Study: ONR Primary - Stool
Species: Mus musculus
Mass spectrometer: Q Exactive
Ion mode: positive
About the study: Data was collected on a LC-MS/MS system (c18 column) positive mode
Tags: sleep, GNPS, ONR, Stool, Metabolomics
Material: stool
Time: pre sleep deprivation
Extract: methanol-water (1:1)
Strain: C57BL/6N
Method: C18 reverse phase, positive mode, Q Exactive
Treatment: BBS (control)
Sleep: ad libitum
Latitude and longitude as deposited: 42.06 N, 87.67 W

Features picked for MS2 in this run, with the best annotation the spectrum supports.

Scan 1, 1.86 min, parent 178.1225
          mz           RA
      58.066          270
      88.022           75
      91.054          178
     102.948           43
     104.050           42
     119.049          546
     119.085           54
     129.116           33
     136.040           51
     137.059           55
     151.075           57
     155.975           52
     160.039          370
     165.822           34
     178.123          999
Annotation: C11H16NO+; most likely C11H15NO as [M+H]+. No structure assigned. (p = 0.94).
Peaks: 178.123: C11H16NO+ precursor | 119.085: C9H11+ (C2H5NO lost) | 119.049: C8H7O+ (C3H9N lost) | 104.050: C7H6N+ (C4H10O lost) | 91.054: C7H7+ (C4H9NO lost) | 58.066: C3H8N+

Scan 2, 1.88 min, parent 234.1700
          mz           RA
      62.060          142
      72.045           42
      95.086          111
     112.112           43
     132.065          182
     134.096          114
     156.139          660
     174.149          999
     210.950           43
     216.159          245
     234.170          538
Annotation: C11H24NO4+; most likely C11H23NO4 as [M+H]+. No structure assigned. (p = 0.99).
Candidates for C11H23NO4 [M+H]+, with the chance of each: CCCCCC(O)C(CC(=O)O)NCCO (in silico) 0.10 | other 0.90
Peaks: 234.170: C11H24NO4+ precursor | 216.159: C11H22NO3+ (H2O lost) | 174.149: C9H20NO2+ (C2H4O2 lost) | 156.139: C9H18NO+ (C2H6O3 lost) | 134.096: C9H12N+ | 132.065: C5H10NO3+ | 112.112: C7H14N+ | 95.086: C7H11+ | 72.045: C3H6NO+ | 62.060: C2H8NO+

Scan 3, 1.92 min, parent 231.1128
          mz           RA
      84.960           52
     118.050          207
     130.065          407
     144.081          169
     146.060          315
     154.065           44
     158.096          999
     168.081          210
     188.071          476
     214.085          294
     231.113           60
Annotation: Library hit: Tetrahydroharman-3-carboxylic acid; C13H14N2O2; [M+H]+; CC1NC(C(=O)O)Cc2c1[nH]c1ccccc21. Class: Harmala alkaloids.
Peaks: 231.113: C13H15N2O2+ precursor | 214.085: C13H12NO2+ (NH3 lost) | 188.071: C11H10NO2+ (C2H5N lost) | 168.081: C12H10N+ (CH5NO2 lost) | 158.096: C11H12N+ (C2H3NO2 lost) | 154.065: C11H8N+ (C2H7NO2 lost) | 146.060: C9H8NO+ (C4H7NO lost) | 144.081: C10H10N+ (C3H5NO2 lost) | 130.065: C9H8N+ indolylmethyl (quinolinium)

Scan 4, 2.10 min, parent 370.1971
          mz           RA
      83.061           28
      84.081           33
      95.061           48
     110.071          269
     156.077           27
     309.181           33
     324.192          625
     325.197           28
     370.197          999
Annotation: C17H28N3O6+; most likely C17H27N3O6 as [M+H]+. No structure assigned. Class: Carboxylic acids and derivatives. (p = 0.88).
Candidates for C17H27N3O6 [M+H]+, with the chance of each: O=C(O)CCCCCCCCC(O)C(=O)NC(Cc1cnc[nH]1)C(=O)O (in silico) 0.09 | O=C(O)CCCCCCCC(O)CC(=O)NC(Cc1cnc[nH]1)C(=O)O (in silico) 0.05 | other 0.86
Peaks: 370.197: C17H28N3O6+ precursor | 324.192: C16H26N3O4+ (CH2O2 lost) | 309.181: C16H25N2O4+ (CH3NO2 lost) | 156.077: C6H10N3O2+ | 110.071: C5H8N3+ | 95.061: C5H7N2+ | 84.081: C5H10N+ | 83.061: C4H7N2+

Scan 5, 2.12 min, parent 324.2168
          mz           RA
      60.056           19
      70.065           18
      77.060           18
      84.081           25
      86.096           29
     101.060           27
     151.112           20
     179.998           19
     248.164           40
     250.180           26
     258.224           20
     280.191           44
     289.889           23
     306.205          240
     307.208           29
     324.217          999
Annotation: Ion formula C18H30NO4+; adduct and structure open. (p = 1.00).
Peaks: 324.217: C18H30NO4+ precursor | 306.205: C18H28NO3+ (H2O lost) | 280.191: C16H26NO3+ (C2H4O lost) | 250.180: C15H24NO2+ (C3H6O2 lost) | 248.164: C15H22NO2+ (C3H8O2 lost) | 151.112: C10H15O+ | 101.060: C5H9O2+ | 86.096: C5H12N+ | 84.081: C5H10N+ | 77.060: C3H9O2+ | 70.065: C4H8N+
